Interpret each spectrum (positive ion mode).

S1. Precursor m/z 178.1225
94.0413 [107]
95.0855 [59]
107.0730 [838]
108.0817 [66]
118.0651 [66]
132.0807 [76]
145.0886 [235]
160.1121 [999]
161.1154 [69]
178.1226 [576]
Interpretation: Likely formula C11H15NO ([M+H]+, ion C11H16NO+). Estimated probability 0.94. RT = 4.5 min.
Peak formulas, by exact mass: 178.1226 C11H16NO+ (precursor); 160.1121 C11H14N+ loss of H2O; 145.0886 C10H11N+•; 132.0807 C9H10N+ loss of C2H6O; 118.0651 C8H8N+ loss of C3H8O; 108.0817 C7H10N+ loss of C4H6O; 107.0730 C7H9N+•; 95.0855 C7H11+ loss of C4H5NO; 94.0413 C6H6O+•

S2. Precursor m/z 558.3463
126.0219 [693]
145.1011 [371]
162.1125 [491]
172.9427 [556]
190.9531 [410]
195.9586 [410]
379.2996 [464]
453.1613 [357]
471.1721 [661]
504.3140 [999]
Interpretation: Likely formula C29H51NO7S ([M+H]+, ion C29H52NO7S+). Class: Steroids and steroid derivatives. Estimated probability 0.91. RT = 4.5 min.
Peak formulas, by exact mass: 504.3140 C29H46NO4S+ loss of 3 H2O; 379.2996 C27H39O+; 162.1125 C7H16NO3+; 145.1011 C11H13+; 126.0219 C2H8NO3S+

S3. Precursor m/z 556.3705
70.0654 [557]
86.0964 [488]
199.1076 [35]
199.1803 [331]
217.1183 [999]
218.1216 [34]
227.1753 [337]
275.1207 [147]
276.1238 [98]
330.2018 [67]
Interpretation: Likely formula C27H49N5O7 ([M+H]+, ion C27H50N5O7+). Class: Polypeptides. Estimated probability 0.95. RT = 3.1 min.
Peak formulas, by exact mass: 330.2018 C15H28N3O5+; 227.1753 C12H23N2O2+; 217.1183 C9H17N2O4+; 199.1803 C11H23N2O+; 86.0964 C5H12N+; 70.0654 C4H8N+

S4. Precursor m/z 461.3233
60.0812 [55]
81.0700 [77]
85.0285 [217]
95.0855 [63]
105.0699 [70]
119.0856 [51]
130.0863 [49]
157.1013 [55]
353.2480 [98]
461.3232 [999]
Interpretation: Likely formula C26H46O5 ([M+Na]+, ion C26H46NaO5+). This ion alone may not settle the call. Estimated probability 0.91. RT = 4.8 min.
Peak formulas, by exact mass: 461.3232 C26H46NaO5+ (precursor); 157.1013 C12H13+; 119.0856 C9H11+; 105.0699 C8H9+; 95.0855 C7H11+; 85.0285 C4H5O2+; 81.0700 C6H9+

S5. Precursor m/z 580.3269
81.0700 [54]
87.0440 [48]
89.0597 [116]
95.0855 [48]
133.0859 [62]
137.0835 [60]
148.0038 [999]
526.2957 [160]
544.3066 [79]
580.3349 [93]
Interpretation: Likely formula C29H51NO7S ([M+Na]+, ion C29H51NNaO7S+). Estimated probability 0.95. RT = 4.5 min.
Peak formulas, by exact mass: 95.0855 C7H11+; 87.0440 C4H7O2+; 81.0700 C6H9+

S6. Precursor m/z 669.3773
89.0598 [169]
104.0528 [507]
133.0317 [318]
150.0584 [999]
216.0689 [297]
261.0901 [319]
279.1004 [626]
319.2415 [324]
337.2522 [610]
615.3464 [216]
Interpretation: Likely formula C34H56N2O9S ([M+H]+, ion C34H57N2O9S+). Estimated probability 0.99. RT = 4.6 min.
Peak formulas, by exact mass: 615.3464 C34H51N2O6S+ loss of 3 H2O; 216.0689 C9H14NO3S+; 150.0584 C5H12NO2S+; 133.0317 C5H9O2S+; 104.0528 C4H10NS+
Ranked candidates for C34H56N2O9S [M+H]+: 0.20 CSCCC(NC(=O)CCC(NC(=O)CCC(C)C1CCC2C3C(O)CC4CC(O)CCC4(C)C3CC(O)C12C)C(=O)O)C(=O)O (in silico); 0.80 not listed

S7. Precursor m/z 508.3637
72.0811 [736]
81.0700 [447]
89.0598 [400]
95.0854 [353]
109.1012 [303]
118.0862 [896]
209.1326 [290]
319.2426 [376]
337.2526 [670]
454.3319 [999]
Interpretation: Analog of Cholylsarcosine (CC(CCC(=O)N(C)CC(=O)O)C1CCC2C3C(O)CC4CC(O)CCC4(C)C3CC(O)C12C); mass difference +28.0313, +C2H4. 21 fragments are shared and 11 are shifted. So [M+H]+ of C29H49NO6. The formula is firmer than the structure. RT = 5.0 min.
Peak formulas, by exact mass: 454.3319 C29H44NO3+ loss of 3 H2O; 209.1326 C16H17+; 118.0862 C5H12NO2+; 109.1012 C8H13+; 95.0854 C7H11+; 81.0700 C6H9+; 72.0811 C4H10N+

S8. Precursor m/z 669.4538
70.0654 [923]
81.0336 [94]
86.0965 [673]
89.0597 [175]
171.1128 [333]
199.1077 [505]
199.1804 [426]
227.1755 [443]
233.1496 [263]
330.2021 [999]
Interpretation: Likely formula C33H60N6O8 ([M+H]+, ion C33H61N6O8+). Estimated probability 0.99. RT = 3.9 min.
Peak formulas, by exact mass: 330.2021 C15H28N3O5+; 233.1496 C10H21N2O4+; 227.1755 C12H23N2O2+; 199.1804 C11H23N2O+; 199.1077 C9H15N2O3+; 171.1128 C8H15N2O2+; 86.0965 C5H12N+; 81.0336 C5H5O+; 70.0654 C4H8N+

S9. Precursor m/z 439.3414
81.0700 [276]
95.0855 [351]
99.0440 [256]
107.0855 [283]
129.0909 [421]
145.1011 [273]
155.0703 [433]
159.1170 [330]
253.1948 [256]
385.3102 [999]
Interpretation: Likely formula C26H46O5 ([M+H]+, ion C26H47O5+). Class: Steroids and steroid derivatives. Estimated probability 0.98. RT = 4.8 min.
Peak formulas, by exact mass: 385.3102 C26H41O2+ loss of 3 H2O; 159.1170 C12H15+; 155.0703 C8H11O3+; 145.1011 C11H13+; 129.0909 C7H13O2+; 107.0855 C8H11+; 99.0440 C5H7O2+; 95.0855 C7H11+; 81.0700 C6H9+
Ranked candidates for C26H46O5 [M+H]+: 0.13 CC(O)C(O)CCC(C)C1CCC2C3C(O)CC4CC(O)CCC4(C)C3CC(O)C12C; 0.05 CC(CCC(O)CCO)C1CCC2C3C(O)CC4CC(O)CCC4(C)C3CC(O)C12C; 0.05 CC(CCC(O)C(O)CO)C1CCC2C3C(O)CC4CC(O)CCC4(C)C3CCC12C (in silico); 0.77 not listed

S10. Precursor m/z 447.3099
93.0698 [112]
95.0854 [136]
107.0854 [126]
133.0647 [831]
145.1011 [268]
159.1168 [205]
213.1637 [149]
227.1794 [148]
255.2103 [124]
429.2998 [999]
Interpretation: Level 3: related to the [M+H-2H2O]+ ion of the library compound, COC(=O)C(CO)CCCC(C)C1CCC2C3C(O)CC4CC(O)CCC4(C)C3CC(O)C12C, with +O -CH2 (+1.9793 Da). 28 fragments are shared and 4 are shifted. That gives C27H43O5+. The formula is firmer than the structure. RT = 4.8 min.
Peak formulas, by exact mass: 429.2998 C27H41O4+ loss of H2O; 255.2103 C19H27+; 227.1794 C17H23+; 213.1637 C16H21+; 159.1168 C12H15+; 145.1011 C11H13+; 133.0647 C9H9O+; 107.0854 C8H11+; 95.0854 C7H11+

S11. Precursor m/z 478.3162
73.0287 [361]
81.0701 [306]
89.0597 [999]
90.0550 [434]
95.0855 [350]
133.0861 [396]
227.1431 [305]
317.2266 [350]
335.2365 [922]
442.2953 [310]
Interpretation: Ion formula C27H44NO6+; adduct and structure open. Estimated probability 0.99. RT = 4.3 min.
Peak formulas, by exact mass: 442.2953 C27H40NO4+ loss of 2 H2O; 335.2365 C24H31O+; 317.2266 C24H29+; 227.1431 C16H19O+; 95.0855 C7H11+; 90.0550 C3H8NO2+; 81.0701 C6H9+; 73.0287 C3H5O2+

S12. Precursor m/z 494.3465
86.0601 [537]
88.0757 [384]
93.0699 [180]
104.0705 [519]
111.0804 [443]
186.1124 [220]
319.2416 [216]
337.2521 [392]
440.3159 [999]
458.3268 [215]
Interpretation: Likely formula C28H47NO6 ([M+H]+, ion C28H48NO6+). Estimated probability 0.96. RT = 4.6 min.
Peak formulas, by exact mass: 458.3268 C28H44NO4+ loss of 2 H2O; 440.3159 C28H42NO3+ loss of 3 H2O; 186.1124 C9H16NO3+; 111.0804 C7H11O+; 104.0705 C4H10NO2+; 93.0699 C7H9+; 88.0757 C4H10NO+; 86.0601 C4H8NO+

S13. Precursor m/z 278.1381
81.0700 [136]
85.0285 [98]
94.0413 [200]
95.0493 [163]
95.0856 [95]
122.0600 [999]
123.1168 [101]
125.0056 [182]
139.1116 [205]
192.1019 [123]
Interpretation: Ion formula C15H20NO4+; adduct and structure open. Estimated probability 0.99. RT = 4.2 min.
Peak formulas, by exact mass: 192.1019 C11H14NO2+ loss of C4H6O2; 139.1116 C9H15O+; 123.1168 C9H15+; 122.0600 C7H8NO+; 95.0856 C7H11+; 95.0493 C6H7O+; 94.0413 C6H6O+•; 85.0285 C4H5O2+; 81.0700 C6H9+

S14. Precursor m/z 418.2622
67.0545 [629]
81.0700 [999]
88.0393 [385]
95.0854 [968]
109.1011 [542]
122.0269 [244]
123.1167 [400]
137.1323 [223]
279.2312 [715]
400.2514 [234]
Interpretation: Likely formula C21H39NO5S ([M+H]+, ion C21H40NO5S+). Estimated probability 0.89. RT = 4.7 min.
Peak formulas, by exact mass: 400.2514 C21H38NO4S+ loss of H2O; 279.2312 C18H31O2+; 137.1323 C10H17+; 123.1167 C9H15+; 122.0269 C3H8NO2S+; 109.1011 C8H13+; 95.0854 C7H11+; 88.0393 C3H6NO2+; 81.0700 C6H9+; 67.0545 C5H7+
Ranked candidates for C21H39NO5S [M+H]+: 0.12 CCCCCC(O)C(CC=CCCCCCCCC(=O)O)SCC(N)C(=O)O (in silico); 0.88 not listed

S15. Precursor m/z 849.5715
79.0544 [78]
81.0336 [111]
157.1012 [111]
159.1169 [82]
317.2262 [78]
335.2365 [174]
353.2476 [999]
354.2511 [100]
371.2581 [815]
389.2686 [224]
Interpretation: Ion formula C48H81O12+; adduct and structure open. Estimated probability 1.00. RT = 4.0 min.
Peak formulas, by exact mass: 389.2686 C24H37O4+; 371.2581 C24H35O3+; 353.2476 C24H33O2+; 335.2365 C24H31O+; 317.2262 C24H29+; 159.1169 C12H15+; 157.1012 C12H13+; 81.0336 C5H5O+; 79.0544 C6H7+
Ranked candidates for C24H40O6 [2M+H]+: 0.30 CC(CCC(=O)O)C1CCC2C3C(O)C(O)C4CC(O)CCC4(C)C3CC(O)C12C; 0.07 1beta-Hydroxycholic acid, CC(CCC(=O)O)C1CCC2C3C(O)CC4CC(O)CC(O)C4(C)C3CC(O)C12C; 0.06 2b-Hydroxycholate, CC(CCC(=O)O)C1CCC2C3C(O)CC4CC(O)C(O)CC4(C)C3CC(O)C12C; 0.04 CC(CCC(=O)O)C1CCC2C3C(O)CC4(O)CC(O)CCC4(C)C3CC(O)C12C; 0.53 not listed

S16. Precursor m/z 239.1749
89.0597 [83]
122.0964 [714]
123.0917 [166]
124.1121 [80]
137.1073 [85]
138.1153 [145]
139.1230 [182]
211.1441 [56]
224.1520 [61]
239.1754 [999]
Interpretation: Likely formula C13H22N2O2 ([M+H]+, ion C13H23N2O2+). Class: Carboxylic acids and derivatives. Estimated probability 0.87. RT = 3.1 min.
Peak formulas, by exact mass: 239.1754 C13H23N2O2+ (precursor); 211.1441 C11H19N2O2+ loss of C2H4; 139.1230 C8H15N2+; 137.1073 C8H13N2+; 124.1121 C8H14N+; 123.0917 C7H11N2+; 122.0964 C8H12N+

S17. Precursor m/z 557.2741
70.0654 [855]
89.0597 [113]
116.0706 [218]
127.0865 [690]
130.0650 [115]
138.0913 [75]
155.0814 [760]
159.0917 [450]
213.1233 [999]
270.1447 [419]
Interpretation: Likely formula C27H36N6O7 ([M+H]+, ion C27H37N6O7+). Estimated probability 0.99. RT = 2.6 min.
Peak formulas, by exact mass: 270.1447 C12H20N3O4+; 213.1233 C10H17N2O3+; 159.0917 C10H11N2+; 155.0814 C7H11N2O2+; 138.0913 C8H12NO+; 130.0650 C9H8N+; 127.0865 C6H11N2O+; 116.0706 C5H10NO2+; 70.0654 C4H8N+
Ranked candidates for C27H36N6O7 [M+H]+: 0.22 CC(O)C(NC(=O)C(N)Cc1c[nH]c2ccccc12)C(=O)NCC(=O)N1CCCC1C(=O)N1CCCC1C(=O)O (in silico); 0.78 not listed

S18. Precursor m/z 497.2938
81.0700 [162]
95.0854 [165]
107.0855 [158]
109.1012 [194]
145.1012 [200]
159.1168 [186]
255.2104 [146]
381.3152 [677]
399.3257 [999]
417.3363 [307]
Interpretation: Ion formula C27H45O6S+; adduct and structure open. Estimated probability 1.00. RT = 4.5 min.
Peak formulas, by exact mass: 417.3363 C27H45O3+ loss of SO3; 399.3257 C27H43O2+ loss of H2O4S; 255.2104 C19H27+; 159.1168 C12H15+; 145.1012 C11H13+; 109.1012 C8H13+; 107.0855 C8H11+; 95.0854 C7H11+; 81.0700 C6H9+

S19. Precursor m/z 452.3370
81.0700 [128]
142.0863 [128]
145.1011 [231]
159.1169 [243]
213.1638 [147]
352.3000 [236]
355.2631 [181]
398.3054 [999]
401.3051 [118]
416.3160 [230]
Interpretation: Level 3: C26H45NO5 | [M+H]+ | CC(CCCNCC(=O)O)C1CCC2C3C(O)CC4CC(O)CCC4(C)C3CC(O)C12C or isomer. RT = 4.4 min.
Peak formulas, by exact mass: 416.3160 C26H42NO3+ loss of 2 H2O; 398.3054 C26H40NO2+ loss of 3 H2O; 352.3000 C25H38N+; 213.1638 C16H21+; 159.1169 C12H15+; 145.1011 C11H13+; 81.0700 C6H9+

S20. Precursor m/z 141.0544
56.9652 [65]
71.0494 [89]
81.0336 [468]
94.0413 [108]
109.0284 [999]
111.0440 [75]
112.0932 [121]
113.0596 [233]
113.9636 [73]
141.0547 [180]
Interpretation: Likely formula C7H8O3 ([M+H]+, ion C7H9O3+). Estimated probability 0.79. RT = 5.1 min.
Peak formulas, by exact mass: 141.0547 C7H9O3+ (precursor); 113.0596 C6H9O2+ loss of CO; 111.0440 C6H7O2+ loss of CH2O; 109.0284 C6H5O2+ loss of CH4O; 94.0413 C6H6O+•; 81.0336 C5H5O+ loss of C2H4O2; 71.0494 C4H7O+ loss of C3H2O2

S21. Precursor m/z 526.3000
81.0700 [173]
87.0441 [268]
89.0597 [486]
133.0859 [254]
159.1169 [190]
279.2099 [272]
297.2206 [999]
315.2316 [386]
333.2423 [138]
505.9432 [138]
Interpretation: Likely formula C27H40O9 ([M+NH4]+, ion C27H44NO9+). Estimated probability 0.91. RT = 4.2 min.
Peak formulas, by exact mass: 333.2423 C21H33O3+; 315.2316 C21H31O2+; 297.2206 C21H29O+; 279.2099 C21H27+; 159.1169 C12H15+; 89.0597 C4H9O2+; 87.0441 C4H7O2+; 81.0700 C6H9+

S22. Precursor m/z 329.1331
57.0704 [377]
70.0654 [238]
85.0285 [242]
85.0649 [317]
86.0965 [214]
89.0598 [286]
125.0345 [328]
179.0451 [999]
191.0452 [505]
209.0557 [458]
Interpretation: Likely formula C14H20N2O7 ([M+H]+, ion C14H21N2O7+). Estimated probability 0.94. RT = 2.7 min.
Peak formulas, by exact mass: 209.0557 C9H9N2O4+; 179.0451 C8H7N2O3+; 125.0345 C5H5N2O2+; 89.0598 C4H9O2+; 86.0965 C5H12N+; 85.0649 C5H9O+; 85.0285 C4H5O2+; 70.0654 C4H8N+; 57.0704 C4H9+

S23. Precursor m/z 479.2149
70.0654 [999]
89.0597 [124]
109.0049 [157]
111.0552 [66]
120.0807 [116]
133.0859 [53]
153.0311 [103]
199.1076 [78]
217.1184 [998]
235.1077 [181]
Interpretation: Ion formula C22H31N4O8+; adduct and structure open. Estimated probability 0.99. RT = 2.3 min.
Peak formulas, by exact mass: 235.1077 C12H15N2O3+; 217.1184 C9H17N2O4+; 199.1076 C9H15N2O3+; 120.0807 C8H10N+; 111.0552 C5H7N2O+; 89.0597 C4H9O2+; 70.0654 C4H8N+

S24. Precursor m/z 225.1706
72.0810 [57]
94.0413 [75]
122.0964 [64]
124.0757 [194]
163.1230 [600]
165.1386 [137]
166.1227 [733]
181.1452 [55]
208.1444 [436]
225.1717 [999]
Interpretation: Likely formula C11H20N4O ([M+H]+, ion C11H21N4O+). Estimated probability 0.80. RT = 2.3 min.
Peak formulas, by exact mass: 225.1717 C11H21N4O+ (precursor); 208.1444 C11H18N3O+ loss of NH3; 181.1452 C9H17N4+ loss of C2H4O; 166.1227 C10H16NO+ loss of CH5N3; 165.1386 C10H17N2+ loss of CH4N2O; 163.1230 C10H15N2+ loss of CH6N2O; 124.0757 C7H10NO+; 122.0964 C8H12N+; 94.0413 C6H6O+•; 72.0810 C4H10N+

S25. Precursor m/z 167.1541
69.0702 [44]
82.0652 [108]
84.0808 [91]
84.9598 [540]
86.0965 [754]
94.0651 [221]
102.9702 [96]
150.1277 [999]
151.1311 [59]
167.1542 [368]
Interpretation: Ion formula C10H19N2+; adduct and structure open. Estimated probability 1.00. RT = 2.8 min.
Peak formulas, by exact mass: 167.1542 C10H19N2+ (precursor); 150.1277 C10H16N+ loss of NH3; 94.0651 C6H8N+ loss of C4H11N; 86.0965 C5H12N+ loss of C5H7N; 84.0808 C5H10N+ loss of C5H9N; 82.0652 C5H8N+ loss of C5H11N; 69.0702 C5H9+ loss of C5H10N2

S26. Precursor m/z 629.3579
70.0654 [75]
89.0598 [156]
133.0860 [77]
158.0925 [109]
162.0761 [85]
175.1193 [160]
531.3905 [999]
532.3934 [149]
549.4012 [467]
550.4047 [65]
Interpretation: Likely formula C30H52N4O8S ([M+H]+, ion C30H53N4O8S+). Estimated probability 0.95. RT = 4.2 min.
Peak formulas, by exact mass: 549.4012 C30H53N4O5+ loss of SO3; 531.3905 C30H51N4O4+ loss of H2O4S; 175.1193 C6H15N4O2+; 162.0761 C6H12NO4+; 158.0925 C6H12N3O2+; 70.0654 C4H8N+

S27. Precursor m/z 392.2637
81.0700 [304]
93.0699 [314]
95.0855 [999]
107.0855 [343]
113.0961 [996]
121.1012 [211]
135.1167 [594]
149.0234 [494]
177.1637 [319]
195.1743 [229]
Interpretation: Likely formula C19H34O7 ([M+NH4]+, ion C19H38NO7+). Estimated probability 0.98. RT = 5.1 min.
Peak formulas, by exact mass: 195.1743 C13H23O+; 177.1637 C13H21+; 149.0234 C8H5O3+; 135.1167 C10H15+; 121.1012 C9H13+; 113.0961 C7H13O+; 107.0855 C8H11+; 95.0855 C7H11+; 93.0699 C7H9+; 81.0700 C6H9+

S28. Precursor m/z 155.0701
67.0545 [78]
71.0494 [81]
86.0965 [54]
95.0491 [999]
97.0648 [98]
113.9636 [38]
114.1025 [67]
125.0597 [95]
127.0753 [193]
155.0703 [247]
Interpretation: Ion formula C8H11O3+; adduct and structure open. Estimated probability 1.00. RT = 5.0 min.
Peak formulas, by exact mass: 155.0703 C8H11O3+ (precursor); 127.0753 C7H11O2+ loss of CO; 125.0597 C7H9O2+ loss of CH2O; 97.0648 C6H9O+ loss of C2H2O2; 95.0491 C6H7O+ loss of C2H4O2; 71.0494 C4H7O+ loss of C4H4O2; 67.0545 C5H7+ loss of C3H4O3

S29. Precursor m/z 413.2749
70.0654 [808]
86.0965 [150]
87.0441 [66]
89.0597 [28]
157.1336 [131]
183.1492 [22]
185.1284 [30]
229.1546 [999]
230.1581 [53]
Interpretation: Likely formula C20H36N4O5 ([M+H]+, ion C20H37N4O5+). Estimated probability 0.98. RT = 3.1 min.
Peak formulas, by exact mass: 229.1546 C11H21N2O3+; 157.1336 C8H17N2O+; 87.0441 C4H7O2+; 86.0965 C5H12N+; 70.0654 C4H8N+

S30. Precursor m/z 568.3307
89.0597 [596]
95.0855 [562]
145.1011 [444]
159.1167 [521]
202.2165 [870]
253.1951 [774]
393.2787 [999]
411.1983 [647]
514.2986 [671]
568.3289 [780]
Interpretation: Ion formula C30H50NO7S+; adduct and structure open. Estimated probability 0.93. RT = 4.6 min.
Peak formulas, by exact mass: 568.3289 C30H50NO7S+ (precursor); 514.2986 C30H44NO4S+ loss of 3 H2O; 393.2787 C27H37O2+; 253.1951 C19H25+; 202.2165 C12H28NO+; 159.1167 C12H15+; 145.1011 C11H13+; 95.0855 C7H11+

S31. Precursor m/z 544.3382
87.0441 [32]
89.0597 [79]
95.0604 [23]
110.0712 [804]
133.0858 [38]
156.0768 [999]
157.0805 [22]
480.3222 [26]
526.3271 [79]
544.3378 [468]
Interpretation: Likely formula C30H45N3O6 ([M+H]+, ion C30H46N3O6+). Class: Steroids and steroid derivatives. Estimated probability 0.95. RT = 3.8 min.
Peak formulas, by exact mass: 544.3378 C30H46N3O6+ (precursor); 526.3271 C30H44N3O5+ loss of H2O; 156.0768 C6H10N3O2+; 110.0712 C5H8N3+
Ranked candidates for C30H45N3O6 [M+H]+: 0.15 CC(CCC(=O)NC(Cc1cnc[nH]1)C(=O)O)C1CCC2C3C(=O)C(O)C4CC(O)CCC4(C)C3CCC12C (in silico); 0.05 CC(CCC(=O)NC(Cc1cnc[nH]1)C(=O)O)C1CCC2C3C(=O)CC4C(O)C(O)CCC4(C)C3CCC12C (in silico); 0.80 not listed

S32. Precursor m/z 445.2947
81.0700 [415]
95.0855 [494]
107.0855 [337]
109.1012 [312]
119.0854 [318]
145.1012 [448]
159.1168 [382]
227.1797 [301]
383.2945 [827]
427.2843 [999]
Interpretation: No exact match. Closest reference: a known compound, CC(CCCO)C1CCC2C3C(O)CC4CC(O)CCC4(C)C3CC(O)C12C ([M+H-2H2O]+ 359.2945), shifted by +86.0004 (+C3H2O3). 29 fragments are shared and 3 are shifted. Ion formula C27H41O5+. The scaffold is a hypothesis. RT = 5.0 min.
Peak formulas, by exact mass: 427.2843 C27H39O4+ loss of H2O; 227.1797 C17H23+; 159.1168 C12H15+; 145.1012 C11H13+; 119.0854 C9H11+; 109.1012 C8H13+; 107.0855 C8H11+; 95.0855 C7H11+

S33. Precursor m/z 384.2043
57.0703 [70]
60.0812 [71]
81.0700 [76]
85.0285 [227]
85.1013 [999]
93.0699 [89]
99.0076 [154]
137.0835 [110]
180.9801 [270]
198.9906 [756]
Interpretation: Likely formula C16H30O7S ([M+NH4]+, ion C16H34NO7S+). Estimated probability 0.95. RT = 4.7 min.
Peak formulas, by exact mass: 198.9906 C4H7O7S+; 180.9801 C4H5O6S+; 99.0076 C4H3O3+; 93.0699 C7H9+; 85.1013 C6H13+; 85.0285 C4H5O2+; 81.0700 C6H9+; 57.0703 C4H9+
Ranked candidates for C16H30O7S [M+NH4]+: 0.06 1,4-di(hexan-2-yloxy)-1,4-dioxobutane-2-sulfonic acid, CCCCC(C)OC(=O)CC(C(=O)OC(C)CCCC)S(=O)(=O)O; 0.05 CC(C)CC(C)OC(=O)CC(C(=O)OC(C)CC(C)C)S(=O)(=O)O; 0.04 1,4-bis(2-ethylbutoxy)-1,4-dioxobutane-2-sulfonic acid, CCC(CC)COC(=O)CC(C(=O)OCC(CC)CC)S(=O)(=O)O; 0.03 1,4-dihexoxy-1,4-dioxobutane-2-sulfonic acid, CCCCCCOC(=O)CC(C(=O)OCCCCCC)S(=O)(=O)O; 0.03 CC(OC(=O)CC(C(=O)OC(C)C(C)(C)C)S(=O)(=O)O)C(C)(C)C; 0.79 not listed

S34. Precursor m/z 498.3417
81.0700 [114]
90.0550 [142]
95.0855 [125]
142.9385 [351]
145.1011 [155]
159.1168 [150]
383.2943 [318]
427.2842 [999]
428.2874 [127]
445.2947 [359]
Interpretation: Likely formula C27H44O7 ([M+NH4]+, ion C27H48NO7+). Estimated probability 0.97. RT = 5.0 min.
Peak formulas, by exact mass: 445.2947 C27H41O5+ loss of 2 H2O + NH3; 427.2842 C27H39O4+ loss of H9NO3; 383.2943 C26H39O2+; 159.1168 C12H15+; 145.1011 C11H13+; 95.0855 C7H11+; 81.0700 C6H9+
Ranked candidates for C27H44O7 [M+NH4]+: 0.13 CC(CCCC(C(=O)O)C(=O)O)C1CCC2C3C(O)CC4CC(O)CCC4(C)C3CC(O)C12C (in silico); 0.87 not listed

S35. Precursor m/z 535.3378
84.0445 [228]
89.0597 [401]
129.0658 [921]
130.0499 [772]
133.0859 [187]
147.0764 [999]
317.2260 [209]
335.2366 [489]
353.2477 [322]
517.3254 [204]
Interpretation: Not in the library, but it fragments like Gln-aMCA (CC(CCC(=O)NC(CCC(N)=O)C(=O)O)C1CCC2C3C(O)C(O)C4CC(O)CCC4(C)C3CCC12C) offset by -2.0157 = -H2. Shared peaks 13, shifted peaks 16. That gives C29H46N2O7 ([M+H]+). Most simply two fewer hydrogens (one more ring or double bond), position undetermined. The formula is firmer than the structure. RT = 4.0 min.
Peak formulas, by exact mass: 517.3254 C29H45N2O6+ loss of H2O; 353.2477 C24H33O2+; 147.0764 C5H11N2O3+; 130.0499 C5H8NO3+; 129.0658 C5H9N2O2+; 84.0445 C4H6NO+

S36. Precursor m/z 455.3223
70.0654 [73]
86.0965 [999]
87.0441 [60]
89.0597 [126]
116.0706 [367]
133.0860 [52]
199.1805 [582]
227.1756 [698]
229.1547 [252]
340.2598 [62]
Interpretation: Likely formula C23H42N4O5 ([M+H]+, ion C23H43N4O5+). Estimated probability 0.98. RT = 3.3 min.
Peak formulas, by exact mass: 340.2598 C18H34N3O3+; 229.1547 C11H21N2O3+; 227.1756 C12H23N2O2+; 199.1805 C11H23N2O+; 116.0706 C5H10NO2+; 87.0441 C4H7O2+; 86.0965 C5H12N+; 70.0654 C4H8N+

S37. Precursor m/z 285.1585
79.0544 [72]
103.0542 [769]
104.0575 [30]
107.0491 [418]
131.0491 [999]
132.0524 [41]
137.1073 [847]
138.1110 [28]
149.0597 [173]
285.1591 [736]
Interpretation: Ion formula C17H21N2O2+; adduct and structure open. Estimated probability 0.99. RT = 2.8 min.
Peak formulas, by exact mass: 285.1591 C17H21N2O2+ (precursor); 149.0597 C9H9O2+; 137.1073 C8H13N2+; 131.0491 C9H7O+; 107.0491 C7H7O+; 103.0542 C8H7+; 79.0544 C6H7+

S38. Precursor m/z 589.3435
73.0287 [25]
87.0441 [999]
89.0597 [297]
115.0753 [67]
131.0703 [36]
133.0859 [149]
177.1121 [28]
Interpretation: Ion formula C26H53O14+; adduct and structure open. Estimated probability 0.97. RT = 3.4 min.
Peak formulas, by exact mass: 115.0753 C6H11O2+; 89.0597 C4H9O2+; 87.0441 C4H7O2+

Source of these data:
Sample origin: Homo sapiens
Acquired on: Q Exactive
Study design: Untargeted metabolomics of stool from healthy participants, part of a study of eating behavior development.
Material: stool
Clinical group: healthy
Extract: ethanol-water (9:1)
Method: C18 RP-UHPLC, Q Exactive, positive mode
Dataset: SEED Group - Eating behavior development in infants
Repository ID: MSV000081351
